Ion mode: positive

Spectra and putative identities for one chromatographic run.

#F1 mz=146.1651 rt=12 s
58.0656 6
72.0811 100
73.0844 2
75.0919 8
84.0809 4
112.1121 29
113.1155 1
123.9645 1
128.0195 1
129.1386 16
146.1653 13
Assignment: [M+H]+ of spermidine (C7H19N3); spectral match. NCCCCNCCCN

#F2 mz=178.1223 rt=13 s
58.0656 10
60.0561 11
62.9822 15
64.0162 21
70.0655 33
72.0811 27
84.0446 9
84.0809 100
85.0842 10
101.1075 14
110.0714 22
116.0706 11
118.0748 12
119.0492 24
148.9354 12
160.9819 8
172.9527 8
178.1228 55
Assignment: The ion is C11H16NO+. Estimated probability 0.96.
Structure candidates for C11H16NO [M]+, most likely first: 0.10 trimethyl-(4-methylbenzoyl)azanium, Cc1ccc(C(=O)[N+](C)(C)C)cc1; 0.90 not listed

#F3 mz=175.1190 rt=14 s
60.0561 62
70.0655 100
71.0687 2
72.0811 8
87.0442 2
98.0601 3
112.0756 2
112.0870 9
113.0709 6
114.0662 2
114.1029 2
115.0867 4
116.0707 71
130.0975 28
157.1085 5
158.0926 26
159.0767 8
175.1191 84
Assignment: Arginine, C6H14N4O2, [M+H]+, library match (level 2). SMILES N=C(N)NCCCC(N)C(=O)O. Compound class: Organic acids and derivatives / Carboxylic acids and derivatives.
